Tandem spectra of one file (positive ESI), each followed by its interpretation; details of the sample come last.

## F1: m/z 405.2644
81.0706	9	C6H9+
93.0705	9	C7H9+
95.0863	14	C7H11+
97.0655	11	C6H9O+
107.0860	12	C8H11+
108.9048	8
109.1018	11	C8H13+
119.0861	11	C9H11+
121.1017	11	C9H13+
123.0810	11	C8H11O+
133.1015	9	C10H13+
145.1016	14	C11H13+
147.1173	10	C11H15+
159.1173	12	C12H15+
173.0963	8	C12H13O+
208.9205	11
209.1336	11	C16H17+
227.1436	9	C16H19O+
229.1599	8	C16H21O+
243.1385	24	C16H19O2+
305.2271	14	C23H29+
323.2379	28	C23H31O+ (loss of CH6O4)
333.2222	30	C24H29O+ (loss of H8O4)
341.2489	11	C23H33O2+ (loss of CH2O2 + H2O)
351.2328	100	C24H31O2+ (loss of 3 H2O)
359.2592	11	C23H35O3+ (loss of CH2O2)
369.2433	71	C24H33O3+ (loss of 2 H2O)
387.2543	40	C24H35O4+ (loss of H2O)
Result: Likely formula C24H36O5 ([M+H]+, ion C24H37O5+). Retention time: 14.0 min.
Structure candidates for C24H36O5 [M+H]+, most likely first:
12alpha-hydroxy-3,7-diketocholanic acid, CC(CCC(=O)O)C1CCC2C3C(=O)CC4CC(=O)CCC4(C)C3CC(O)C12C: 0.15
3alpha,12alpha-Dihydroxy-6-oxo-5beta-chol-7-en-24-oic Acid, CC(CCC(=O)O)C1CCC2C3=CC(=O)C4CC(O)CCC4(C)C3CC(O)C21C: 0.09
6,7-diketolithocholic acid, CC(CCC(=O)O)C1CCC2C3C(=O)C(=O)C4CC(O)CCC4(C)C3CCC12C: 0.04
3alpha-Hydroxy-1,7-dioxo-5beta-cholan-24-oic Acid, CC(CCC(=O)O)C1CCC2C3C(=O)CC4CC(O)CC(=O)C4(C)C3CCC12C: 0.04
2beta,3beta-Dihydroxy-6-oxo-5alpha-chol-7-en-24-oic acid, CC(CCC(=O)O)C1CCC2C3=CC(=O)C4CC(O)C(O)CC4(C)C3CCC21C: 0.03
something else: 0.65

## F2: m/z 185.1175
55.0552	5	C4H7+
57.0709	6	C4H9+
67.0552	9	C5H7+
69.0708	14	C5H9+
71.0501	6	C4H7O+
79.0550	6	C6H7+
81.0707	42	C6H9+
83.0863	10	C6H11+
85.0656	12	C5H9O+
93.0706	14	C7H9+ (loss of C3H8O3)
95.0863	11	C7H11+ (loss of C3H6O3)
97.0656	10	C6H9O+ (loss of C4H8O2)
97.1019	6	C7H13+ (loss of C3H4O3)
107.0862	39	C8H11+ (loss of C2H6O3)
109.0655	43	C7H9O+ (loss of C3H8O2)
109.1019	5	C8H13+ (loss of C2H4O3)
111.0447	5	C6H7O2+ (loss of C4H10O)
111.0811	5	C7H11O+ (loss of C3H6O2)
117.9804	8
121.1017	100	C9H13+ (loss of CH2O2 + H2O)
123.1174	94	C9H15+ (loss of CH2O3)
125.0966	22	C8H13O+ (loss of C2H4O2)
127.0760	5	C7H11O2+ (loss of C3H6O)
139.1122	47	C9H15O+ (loss of CH2O2)
149.0966	14	C10H13O+ (loss of 2 H2O)
149.1329	10
167.1072	34	C10H15O2+ (loss of H2O)
185.1179	6	C10H17O3+ precursor
Result: Ion formula C10H17O3+; adduct and structure open. Retention time: 14.1 min.

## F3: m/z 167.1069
67.0551	9	C5H7+
69.0709	8	C5H9+ (loss of C5H6O2)
79.0550	16	C6H7+ (loss of C4H8O2)
81.0707	36	C6H9+ (loss of C4H6O2)
85.0291	13	C4H5O2+ (loss of C6H10)
85.0657	10	C5H9O+ (loss of C5H6O)
93.0706	32	C7H9+ (loss of C3H6O2)
95.0863	13	C7H11+ (loss of C3H4O2)
97.0653	10	C6H9O+ (loss of C4H6O)
105.0705	9	C8H9+ (loss of C2H6O2)
107.0862	73	C8H11+ (loss of C2H4O2)
108.9048	9
109.0654	40	C7H9O+ (loss of C3H6O)
109.1018	12	C8H13+ (loss of C2H2O2)
111.0446	40	C6H7O2+ (loss of C4H8)
111.0810	8	C7H11O+ (loss of C3H4O)
121.0654	31	C8H9O+ (loss of C2H6O)
121.1017	100	C9H13+ (loss of CH2O2)
123.0809	9	C8H11O+ (loss of C2H4O)
123.1174	39	C9H15+ (loss of CO2)
125.0603	7	C7H9O2+ (loss of C3H6)
125.0967	15	C8H13O+ (loss of C2H2O)
139.0757	10	C8H11O2+ (loss of C2H4)
139.1122	42	C9H15O+ (loss of CO)
149.0455	18
149.0966	29	C10H13O+ (loss of H2O)
149.1328	23
167.1072	52	C10H15O2+ precursor
Result: Ion formula C10H15O2+; adduct and structure open. Co-elutes with F2, which gives this ion as a fragment: possibly formed in the source. Retention time: 14.1 min.

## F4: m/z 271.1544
55.0552	31	C4H7+
67.0551	30	C5H7+
69.0708	90	C5H9+
81.0707	64	C6H9+
83.0863	83	C6H11+
93.0706	33	C7H9+
95.0862	95	C7H11+
97.0655	31	C6H9O+
97.1018	100	C7H13+
107.0861	41	C8H11+
109.1017	60	C8H13+
111.0810	28	C7H11O+
111.1173	40	C8H15+
115.0759	55	C6H11O2+
119.0860	31	C9H11+
121.1017	81	C9H13+
123.0810	31	C8H11O+
123.1173	37	C9H15+
133.1016	44	C10H13+
135.0811	25	C9H11O+
135.1172	69	C10H15+
147.1172	48	C11H15+
151.1122	26	C10H15O+
161.1329	41	C12H17+
165.1279	25	C11H17O+
175.1486	25	C13H19+ (loss of CH4O5)
217.1956	61
235.2061	37
Result: Ion formula C14H23O5+; adduct and structure open. Retention time: 14.1 min.

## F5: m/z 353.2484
83.0863	10	C6H11+
95.0862	16	C7H11+
121.1017	10	C9H13+
123.0809	7	C8H11O+
143.0859	13	C11H11+
145.1015	14	C11H13+
157.1016	10	C12H13+
179.0708	18
183.1174	9	C14H15+
185.1329	10	C14H17+
199.1487	14	C15H19+
209.1331	20	C16H17+
225.1642	19	C17H21+
227.1436	25	C16H19O+
235.1486	62	C18H19+
243.1385	7	C16H19O2+
245.1542	57	C16H21O2+
249.1647	6	C19H21+
253.1593	80	C18H21O+
261.1651	6
267.1752	6	C19H23O+ (loss of C5H10O)
271.1699	100	C18H23O2+ (loss of C6H10)
285.1856	26	C19H25O2+ (loss of C5H8)
297.1857	40	C20H25O2+ (loss of C4H8)
311.2014	14	C21H27O2+ (loss of C3H6)
317.2274	62	C24H29+ (loss of 2 H2O)
335.2379	70	C24H31O+ (loss of H2O)
353.2485	95	C24H33O2+ precursor
Result: Ion formula C24H33O2+; adduct and structure open. Retention time: 14.1 min.

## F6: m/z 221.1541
57.0709	41	C4H9+
81.0707	19	C6H9+
83.0863	13	C6H11+
93.0706	14	C7H9+
95.0865	17	C7H11+
97.0656	14	C6H9O+
105.0704	15	C8H9+
107.0862	30	C8H11+
109.1017	28	C8H13+
111.0811	38	C7H11O+
119.0861	26	C9H11+
121.0653	19	C8H9O+
121.1017	29	C9H13+
123.0807	23	C8H11O+ (loss of C6H10O)
133.1016	28	C10H13+ (loss of C4H8O2)
137.0966	40	C9H13O+ (loss of C5H8O)
147.1171	14	C11H15+ (loss of C3H6O2)
153.0913	26	C9H13O2+ (loss of C5H8)
161.0965	34	C11H13O+ (loss of C3H8O)
161.1329	34	C12H17+ (loss of C2H4O2)
163.1122	30	C11H15O+ (loss of C3H6O)
165.0915	42	C10H13O2+ (loss of C4H8)
175.1125	13	C12H15O+ (loss of C2H6O)
175.1487	48	C13H19+ (loss of CH2O2)
185.1333	17	C14H17+ (loss of 2 H2O)
193.1595	64	C13H21O+ (loss of CO)
203.1438	89	C14H19O+ (loss of H2O)
221.1542	100	C14H21O2+ precursor
Result: Likely formula C14H20O2 ([M+H]+, ion C14H21O2+). Retention time: 14.1 min.

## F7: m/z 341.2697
69.0708	44	C5H9+
81.0707	82	C6H9+
83.0863	29	C6H11+
85.0654	27	C5H9O+
93.0706	44	C7H9+
95.0862	100	C7H11+
97.0655	45	C6H9O+
97.1019	24	C7H13+
99.0811	26	C6H11O+
101.0603	40	C5H9O2+
107.0862	52	C8H11+
109.0654	41	C7H9O+
109.1017	81	C8H13+
111.0810	65	C7H11O+
113.0603	32	C6H9O2+
119.0861	25	C9H11+
121.1017	74	C9H13+
123.0810	64	C8H11O+
123.1173	73	C9H15+
125.0966	27	C8H13O+
133.1016	24	C10H13+
135.1172	48	C10H15+
137.0967	33	C9H13O+
137.1329	43	C10H17+
139.1121	34	C9H15O+
149.1329	33	C11H17+
177.1646	28	C13H21+
179.1074	34	C11H15O2+
Result: Ion formula C20H37O4+; adduct and structure open. Retention time: 14.1 min.

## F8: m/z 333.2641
67.0551	59	C5H7+
69.0707	15	C5H9+
71.0864	15	C5H11+
81.0706	100	C6H9+
83.0863	16	C6H11+
85.1019	40	C6H13+
93.0706	16	C7H9+
95.0861	100	C7H11+
99.0811	22	C6H11O+
107.0861	17	C8H11+
109.1017	48	C8H13+
113.0966	66	C7H13O+
121.1016	21	C9H13+
123.1173	40	C9H15+
133.1016	30	C10H13+
135.1172	22	C10H15+
137.1328	34	C10H17+
147.1172	21	C11H15+
149.1328	36	C11H17+
151.1485	13	C11H19+
159.1171	16	C12H15+
167.1435	14	C11H19O+
173.1327	18	C13H17+
177.1279	13	C12H17O+
195.1385	18
243.2112	20	C18H27+ (loss of H10O5)
261.2220	25	C18H29O+ (loss of H8O4)
279.2325	91	C18H31O2+ (loss of 3 H2O)
Result: Likely formula C18H36O5 ([M+H]+, ion C18H37O5+). Retention time: 14.1 min.
Structure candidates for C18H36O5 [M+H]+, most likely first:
CCCCCC(O)C(O)CC(O)CCCCCCCCC(=O)O (in silico): 0.05
9,10,13-trihydroxystearic acid, CCCCCC(O)CCC(O)C(O)CCCCCCCC(=O)O: 0.04
9,12,13-trihydroxyoctadecanoic acid, CCCCCC(O)C(O)CCC(O)CCCCCCCC(=O)O (in silico): 0.03
something else: 0.88

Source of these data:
Species: Mus musculus
Acquired on: Q-Exactive
Preparation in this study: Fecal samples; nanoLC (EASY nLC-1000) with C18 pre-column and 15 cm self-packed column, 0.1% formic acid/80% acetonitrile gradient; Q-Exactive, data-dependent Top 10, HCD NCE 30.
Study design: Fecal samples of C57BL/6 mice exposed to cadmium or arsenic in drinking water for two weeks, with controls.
Medium: drinking water
Material: feces
Strain: C57BL/6
Method: nanoLC Q-Exactive positive DDA
Time: 2 weeks exposure
Title: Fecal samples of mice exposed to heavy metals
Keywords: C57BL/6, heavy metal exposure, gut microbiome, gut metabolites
